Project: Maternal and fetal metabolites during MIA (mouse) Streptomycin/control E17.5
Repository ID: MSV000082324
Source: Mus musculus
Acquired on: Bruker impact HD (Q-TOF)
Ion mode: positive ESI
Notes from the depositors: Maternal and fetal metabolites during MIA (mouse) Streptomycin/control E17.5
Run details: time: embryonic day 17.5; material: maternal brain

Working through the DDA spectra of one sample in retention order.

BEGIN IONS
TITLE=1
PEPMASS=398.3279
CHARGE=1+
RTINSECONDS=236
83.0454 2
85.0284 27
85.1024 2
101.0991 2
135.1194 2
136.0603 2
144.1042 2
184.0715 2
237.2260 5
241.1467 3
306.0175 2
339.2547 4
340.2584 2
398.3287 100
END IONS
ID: Ion formula C23H44NO4+; adduct and structure open. Class: Fatty Acyls. (p = 0.98).
Assigned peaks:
- 85.0284 C4H5O2+
- 85.1024 C6H13+
- 136.0603 C4H10NO4+
- 339.2547 C20H35O4+ loss of C3H9N
- 398.3287 precursor

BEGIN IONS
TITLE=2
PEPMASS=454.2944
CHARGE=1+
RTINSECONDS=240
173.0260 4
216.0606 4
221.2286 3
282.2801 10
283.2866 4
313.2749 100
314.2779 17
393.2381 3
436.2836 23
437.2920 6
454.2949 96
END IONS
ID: Likely formula C21H44NO7P ([M+H]+, ion C21H45NO7P+). Class: Glycerophospholipids. (p = 0.99).
Assigned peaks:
- 282.2801 C18H36NO+
- 313.2749 C19H37O3+
- 436.2836 C21H43NO6P+ loss of H2O
- 454.2949 precursor

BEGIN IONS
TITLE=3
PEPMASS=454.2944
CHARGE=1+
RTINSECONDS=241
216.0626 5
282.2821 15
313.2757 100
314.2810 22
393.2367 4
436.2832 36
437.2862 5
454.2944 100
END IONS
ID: Lipid: LPE 16:0 (C21H44NO7P, [M+H]+). Branching and the place of the chain on the backbone are not determined.
Assigned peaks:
- 216.0626 C5H15NO6P+
- 313.2757 C19H37O3+
- 436.2832 C21H43NO6P+ loss of H2O
- 454.2944 precursor

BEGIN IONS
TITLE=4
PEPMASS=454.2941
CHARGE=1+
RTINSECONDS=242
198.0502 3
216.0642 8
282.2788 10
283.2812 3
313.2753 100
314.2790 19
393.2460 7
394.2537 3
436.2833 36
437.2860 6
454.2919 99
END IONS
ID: lysophosphatidylethanolamine; LPE 16:0; C21H44NO7P; [M+H]+. Branching and the place of the chain on the backbone are not determined.
Assigned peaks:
- 216.0642 C5H15NO6P+
- 282.2788 C18H36NO+
- 313.2753 C19H37O3+
- 436.2833 C21H43NO6P+ loss of H2O
- 454.2919 precursor

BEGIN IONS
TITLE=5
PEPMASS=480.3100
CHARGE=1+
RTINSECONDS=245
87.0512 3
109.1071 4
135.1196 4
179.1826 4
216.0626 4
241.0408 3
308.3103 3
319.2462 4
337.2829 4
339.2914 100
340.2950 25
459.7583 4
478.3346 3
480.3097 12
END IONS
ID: LPE 18:1, C23H46NO7P, [M+H]+; lysophosphatidylethanolamine by its class-specific fragments.
Assigned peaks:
- 216.0626 C5H15NO6P+
- 339.2914 C21H39O3+
- 480.3097 precursor

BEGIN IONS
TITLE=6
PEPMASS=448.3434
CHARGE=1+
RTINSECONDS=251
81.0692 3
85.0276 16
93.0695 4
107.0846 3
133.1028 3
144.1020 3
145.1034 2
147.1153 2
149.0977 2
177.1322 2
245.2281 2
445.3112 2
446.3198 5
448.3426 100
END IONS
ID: Fragments are those of a acylcarnitine. Mass fits CAR 20:4, C27H45NO4, as [M+H]+. The chain is known only by its carbons and double bonds.
Assigned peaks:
- 81.0692 C6H9+
- 85.0276 C4H5O2+
- 93.0695 C7H9+
- 144.1020 C7H14NO2+
- 245.2281 C18H29+
- 448.3426 precursor

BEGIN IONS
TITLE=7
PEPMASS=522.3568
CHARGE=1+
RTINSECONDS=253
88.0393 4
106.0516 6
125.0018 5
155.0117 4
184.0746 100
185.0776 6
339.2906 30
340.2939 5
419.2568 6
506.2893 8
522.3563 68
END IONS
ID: Ion formula C26H53NO7P+; adduct and structure open. (p = 1.00).
Assigned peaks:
- 155.0117 C3H8O5P+
- 184.0746 C5H15NO4P+
- 339.2906 C21H39O3+
- 419.2568 C21H40O6P+
- 522.3563 precursor

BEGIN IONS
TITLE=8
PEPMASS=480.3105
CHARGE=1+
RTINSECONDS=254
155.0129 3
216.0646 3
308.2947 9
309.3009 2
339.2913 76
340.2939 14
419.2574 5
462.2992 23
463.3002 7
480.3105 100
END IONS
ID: [M+H]+ of LPE 18:1, C23H46NO7P (rule-based lipid annotation).
Assigned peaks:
- 308.2947 C20H38NO+
- 339.2913 C21H39O3+
- 419.2574 C21H40O6P+ loss of C2H7NO
- 462.2992 C23H45NO6P+ loss of H2O
- 480.3105 precursor

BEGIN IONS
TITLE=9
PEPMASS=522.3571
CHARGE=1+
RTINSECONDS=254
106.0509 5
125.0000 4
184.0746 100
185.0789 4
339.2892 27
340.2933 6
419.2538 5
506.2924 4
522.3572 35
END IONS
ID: Ion formula C26H53NO7P+; adduct and structure open. Class: Glycerophospholipids. (p = 0.97).
Assigned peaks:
- 106.0509 C3H8NO3+
- 125.0000 C2H6O4P+
- 184.0746 C5H15NO4P+
- 339.2892 C21H39O3+
- 522.3572 precursor

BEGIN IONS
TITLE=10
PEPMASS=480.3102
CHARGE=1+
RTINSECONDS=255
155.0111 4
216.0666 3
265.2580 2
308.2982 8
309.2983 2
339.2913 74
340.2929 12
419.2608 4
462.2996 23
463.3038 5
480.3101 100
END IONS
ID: Fragments are those of a lysophosphatidylethanolamine. Mass fits LPE 18:1, C23H46NO7P, as [M+H]+. The chain is known only by its carbons and double bonds.
Assigned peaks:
- 155.0111 C3H8O5P+
- 339.2913 C21H39O3+
- 462.2996 C23H45NO6P+ loss of H2O
- 480.3101 precursor

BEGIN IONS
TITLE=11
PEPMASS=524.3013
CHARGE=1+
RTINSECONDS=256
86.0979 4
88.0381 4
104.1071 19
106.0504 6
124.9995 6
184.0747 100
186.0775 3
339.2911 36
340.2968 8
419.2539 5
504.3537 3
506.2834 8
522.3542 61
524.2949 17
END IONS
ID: Likely formula C24H46NO9P ([M+H]+, ion C24H47NO9P+). Class: Glycerophospholipids. (p = 0.98).
Assigned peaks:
- 104.1071 C5H14NO+
- 106.0504 C3H8NO3+
- 124.9995 C2H6O4P+
- 184.0747 C5H15NO4P+
- 339.2911 C21H39O3+
- 524.2949 precursor

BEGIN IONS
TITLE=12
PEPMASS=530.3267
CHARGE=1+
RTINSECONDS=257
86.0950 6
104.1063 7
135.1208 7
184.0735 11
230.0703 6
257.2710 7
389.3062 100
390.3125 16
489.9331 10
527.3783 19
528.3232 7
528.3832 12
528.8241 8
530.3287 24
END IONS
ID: Ion formula probably C27H49NO7P+. Class: Glycerophospholipids. (p = 0.74).
Assigned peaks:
- 104.1063 C5H14NO+
- 184.0735 C5H15NO4P+
- 389.3062 C25H41O3+
- 530.3287 precursor

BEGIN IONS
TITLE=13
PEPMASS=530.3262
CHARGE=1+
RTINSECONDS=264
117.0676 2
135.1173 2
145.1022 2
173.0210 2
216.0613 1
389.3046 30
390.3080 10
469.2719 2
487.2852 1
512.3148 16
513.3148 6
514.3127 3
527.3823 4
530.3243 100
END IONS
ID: Lipid: LPE 22:4 (C27H48NO7P, [M+H]+).
Assigned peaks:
- 135.1173 C10H15+
- 145.1022 C11H13+
- 173.0210 C3H10O6P+
- 389.3046 C25H41O3+
- 469.2719 C25H42O6P+ loss of C2H7NO
- 487.2852 C25H44O7P+ loss of C2H5N
- 512.3148 C27H47NO6P+ loss of H2O
- 530.3243 precursor

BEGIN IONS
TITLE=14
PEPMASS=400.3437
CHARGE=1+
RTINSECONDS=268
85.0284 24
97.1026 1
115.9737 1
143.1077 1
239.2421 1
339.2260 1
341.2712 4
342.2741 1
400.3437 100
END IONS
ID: Ion formula C23H46NO4+; adduct and structure open. Class: Fatty Acyls. (p = 1.00).
Assigned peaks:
- 85.0284 C4H5O2+
- 143.1077 C8H15O2+
- 341.2712 C20H37O4+ loss of C3H9N
- 400.3437 precursor

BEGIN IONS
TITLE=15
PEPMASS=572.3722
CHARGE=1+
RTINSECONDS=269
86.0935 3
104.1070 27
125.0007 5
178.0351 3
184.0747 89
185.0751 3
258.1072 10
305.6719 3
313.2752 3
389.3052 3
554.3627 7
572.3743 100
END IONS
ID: LPC 22:4, C30H54NO7P, [M+H]+; lysophosphatidylcholine by its class-specific fragments.
Assigned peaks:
- 104.1070 C5H14NO+
- 125.0007 C2H6O4P+
- 184.0747 C5H15NO4P+
- 554.3627 C30H53NO6P+ loss of H2O
- 572.3743 precursor

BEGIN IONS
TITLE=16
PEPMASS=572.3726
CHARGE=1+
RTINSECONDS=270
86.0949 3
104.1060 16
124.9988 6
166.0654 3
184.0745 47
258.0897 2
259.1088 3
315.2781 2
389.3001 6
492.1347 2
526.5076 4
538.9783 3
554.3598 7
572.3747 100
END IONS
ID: Level 3: LPC 22:4 | C30H54NO7P | [M+H]+. The chain is known only by its carbons and double bonds.
Assigned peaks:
- 166.0654 C12H8N+
- 184.0745 C5H15NO4P+
- 258.0897 C11H17NO4P+
- 259.1088 C12H20O4P+
- 554.3598 C30H53NO6P+ loss of H2O
- 572.3747 precursor

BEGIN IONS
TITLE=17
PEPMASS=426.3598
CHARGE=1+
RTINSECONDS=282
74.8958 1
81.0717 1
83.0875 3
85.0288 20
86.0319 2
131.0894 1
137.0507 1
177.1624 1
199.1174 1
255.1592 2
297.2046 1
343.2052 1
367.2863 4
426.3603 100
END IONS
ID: Ion formula C25H48NO4+; adduct and structure open. Class: Fatty Acyls. (p = 0.95).
Assigned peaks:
- 85.0288 C4H5O2+
- 255.1592 C14H23O4+
- 367.2863 C22H39O4+ loss of C3H9N
- 426.3603 precursor

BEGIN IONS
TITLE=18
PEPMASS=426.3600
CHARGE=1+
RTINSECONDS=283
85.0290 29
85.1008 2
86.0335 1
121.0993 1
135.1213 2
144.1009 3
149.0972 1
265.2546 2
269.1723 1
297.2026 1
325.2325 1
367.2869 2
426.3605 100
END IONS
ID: Lipid: CAR 18:1 (C25H47NO4, [M+H]+).
Assigned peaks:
- 85.0290 C4H5O2+
- 85.1008 C6H13+
- 265.2546 C18H33O+
- 367.2869 C22H39O4+ loss of C3H9N

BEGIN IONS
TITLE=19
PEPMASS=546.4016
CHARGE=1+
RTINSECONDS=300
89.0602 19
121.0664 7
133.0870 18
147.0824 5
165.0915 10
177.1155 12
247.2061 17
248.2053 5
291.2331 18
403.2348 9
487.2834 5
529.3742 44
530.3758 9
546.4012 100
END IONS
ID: Ion formula C29H56NO8+; adduct and structure open. (p = 1.00).
Assigned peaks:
- 165.0915 C10H13O2+
- 177.1155 C11H15NO+•
- 247.2061 C17H27O+
- 291.2331 C19H31O2+
- 403.2348 C20H35O8+
- 529.3742 C29H53O8+ loss of NH3
- 546.4012 precursor

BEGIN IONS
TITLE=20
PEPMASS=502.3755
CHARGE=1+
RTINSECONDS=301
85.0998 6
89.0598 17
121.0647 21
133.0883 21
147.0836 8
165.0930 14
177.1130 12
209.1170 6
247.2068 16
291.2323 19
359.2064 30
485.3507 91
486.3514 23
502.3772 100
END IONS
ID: Ion formula C27H52NO7+; adduct and structure open. (p = 0.90).
Assigned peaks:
- 121.0647 C8H9O+
- 209.1170 C12H17O3+
- 247.2068 C17H27O+
- 359.2064 C18H31O7+
- 485.3507 C27H49O7+ loss of NH3
- 502.3772 precursor

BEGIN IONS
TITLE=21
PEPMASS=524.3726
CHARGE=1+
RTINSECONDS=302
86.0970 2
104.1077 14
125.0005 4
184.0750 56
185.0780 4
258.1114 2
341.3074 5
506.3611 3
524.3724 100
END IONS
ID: lysophosphatidylcholine; LPC 18:0; C26H54NO7P; [M+H]+. The spectrum gives chain length, not branching or attachment site.
Assigned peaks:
- 104.1077 C5H14NO+
- 125.0005 C2H6O4P+
- 341.3074 C21H41O3+
- 506.3611 C26H53NO6P+ loss of H2O
- 524.3724 precursor

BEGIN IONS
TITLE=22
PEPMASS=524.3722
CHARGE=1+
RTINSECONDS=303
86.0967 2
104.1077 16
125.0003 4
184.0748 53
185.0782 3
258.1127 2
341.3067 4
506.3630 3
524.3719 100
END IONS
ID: lysophosphatidylcholine; LPC 18:0; C26H54NO7P; [M+H]+.
Assigned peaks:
- 104.1077 C5H14NO+
- 125.0003 C2H6O4P+
- 341.3067 C21H41O3+
- 506.3630 C26H53NO6P+ loss of H2O
- 524.3719 precursor

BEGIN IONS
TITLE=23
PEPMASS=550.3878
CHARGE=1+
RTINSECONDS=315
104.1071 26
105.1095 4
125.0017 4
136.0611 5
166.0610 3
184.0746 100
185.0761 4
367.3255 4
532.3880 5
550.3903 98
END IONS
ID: Lipid: LPC 20:1 (C28H56NO7P, [M+H]+). The chain is known only by its carbons and double bonds.
Assigned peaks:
- 104.1071 C5H14NO+
- 136.0611 C4H10NO4+
- 184.0746 C5H15NO4P+
- 550.3903 precursor

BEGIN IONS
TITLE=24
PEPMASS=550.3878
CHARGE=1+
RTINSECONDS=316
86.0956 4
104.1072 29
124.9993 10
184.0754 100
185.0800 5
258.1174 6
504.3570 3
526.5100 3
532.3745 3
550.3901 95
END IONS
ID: [M+H]+ of LPC 20:1, C28H56NO7P. (p = 0.96).
Assigned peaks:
- 104.1072 C5H14NO+
- 124.9993 C2H6O4P+
- 184.0754 C12H10NO+
- 550.3901 precursor

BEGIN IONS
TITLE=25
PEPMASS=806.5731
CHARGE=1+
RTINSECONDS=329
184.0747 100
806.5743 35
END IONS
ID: Lipid: PC 38:6 (C46H80NO8P, [M+H]+). Only the total of carbons and double bonds is known.
Assigned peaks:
- 184.0747 C5H15NO4P+
- 806.5743 precursor

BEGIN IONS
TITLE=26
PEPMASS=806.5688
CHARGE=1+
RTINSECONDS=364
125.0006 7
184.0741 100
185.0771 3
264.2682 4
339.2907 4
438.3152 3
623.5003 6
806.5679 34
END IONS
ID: PC 38:6, C46H80NO8P, [M+H]+; phosphatidylcholine by its class-specific fragments.
Assigned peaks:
- 125.0006 C2H6O4P+
- 184.0741 C5H15NO4P+
- 264.2682 C18H34N+
- 623.5003 C34H72O7P+
- 806.5679 precursor

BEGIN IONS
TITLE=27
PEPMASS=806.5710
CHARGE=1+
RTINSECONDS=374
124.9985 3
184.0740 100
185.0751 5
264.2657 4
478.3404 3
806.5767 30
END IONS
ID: [M+H]+ of PC 38:6, C46H80NO8P (rule-based lipid annotation).
Assigned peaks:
- 184.0740 C5H15NO4P+
- 806.5767 precursor

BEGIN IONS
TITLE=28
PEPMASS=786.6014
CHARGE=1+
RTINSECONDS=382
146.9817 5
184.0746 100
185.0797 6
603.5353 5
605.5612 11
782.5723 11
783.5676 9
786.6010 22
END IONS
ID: Ion formula C44H85NO8P+; adduct and structure open. (p = 1.00).
Assigned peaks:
- 184.0746 C5H15NO4P+
- 603.5353 C39H71O4+
- 786.6010 precursor

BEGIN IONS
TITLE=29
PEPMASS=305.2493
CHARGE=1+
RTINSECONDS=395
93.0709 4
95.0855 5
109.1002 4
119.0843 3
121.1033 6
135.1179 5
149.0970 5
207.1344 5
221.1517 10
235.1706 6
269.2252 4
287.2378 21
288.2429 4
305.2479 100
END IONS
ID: Ion formula C20H33O2+; adduct and structure open. (p = 0.98).
Assigned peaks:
- 93.0709 C7H9+
- 95.0855 C7H11+
- 135.1179 C10H15+
- 149.0970 C10H13O+
- 235.1706 C15H23O2+ loss of C5H10
- 287.2378 C20H31O+ loss of H2O
- 305.2479 precursor

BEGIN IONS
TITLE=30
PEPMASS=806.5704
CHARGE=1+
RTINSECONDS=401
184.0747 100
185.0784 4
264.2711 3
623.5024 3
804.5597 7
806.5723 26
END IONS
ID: Fragments are those of a phosphatidylcholine. Mass fits PC 38:6, C46H80NO8P, as [M+H]+. Only the total of carbons and double bonds is known.
Assigned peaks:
- 184.0747 C5H15NO4P+
- 806.5723 precursor

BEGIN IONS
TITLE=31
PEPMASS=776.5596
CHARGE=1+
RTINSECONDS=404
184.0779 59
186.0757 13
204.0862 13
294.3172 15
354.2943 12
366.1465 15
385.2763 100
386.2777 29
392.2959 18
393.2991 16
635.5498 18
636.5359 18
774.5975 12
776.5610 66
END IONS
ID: Ion formula C45H79NO7P+; adduct and structure open. Class: Glycerophospholipids. (p = 0.99).
Assigned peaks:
- 186.0757 C8H12NO4+
- 294.3172 C20H40N+
- 366.1465 C18H25NO5P+
- 385.2763 C25H37O3+
- 392.2959 C27H38NO+
- 393.2991 C24H41O4+
- 776.5610 precursor

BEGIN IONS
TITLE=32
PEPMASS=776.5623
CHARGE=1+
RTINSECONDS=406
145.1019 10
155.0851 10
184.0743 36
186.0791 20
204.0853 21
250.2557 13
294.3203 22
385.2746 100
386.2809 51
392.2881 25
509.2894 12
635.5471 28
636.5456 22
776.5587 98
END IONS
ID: Ion formula C45H79NO7P+; adduct and structure open. Class: Glycerophospholipids. (p = 0.96).
Assigned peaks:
- 145.1019 C11H13+
- 155.0851 C12H11+
- 184.0743 C5H15NO4P+
- 385.2746 C25H37O3+
- 386.2809 C21H41NO3P+
- 509.2894 C27H44NO6P+•
- 776.5587 precursor

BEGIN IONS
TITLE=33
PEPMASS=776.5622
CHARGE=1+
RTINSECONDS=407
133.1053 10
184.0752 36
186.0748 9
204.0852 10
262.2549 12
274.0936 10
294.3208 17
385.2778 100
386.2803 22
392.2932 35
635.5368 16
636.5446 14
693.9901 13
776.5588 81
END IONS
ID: Ion formula C45H79NO7P+; adduct and structure open. Class: Glycerophospholipids. (p = 0.98).
Assigned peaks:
- 184.0752 C12H10NO+
- 262.2549 C18H32N+
- 385.2778 C28H35N+•
- 392.2932 C20H43NO4P+
- 776.5588 precursor
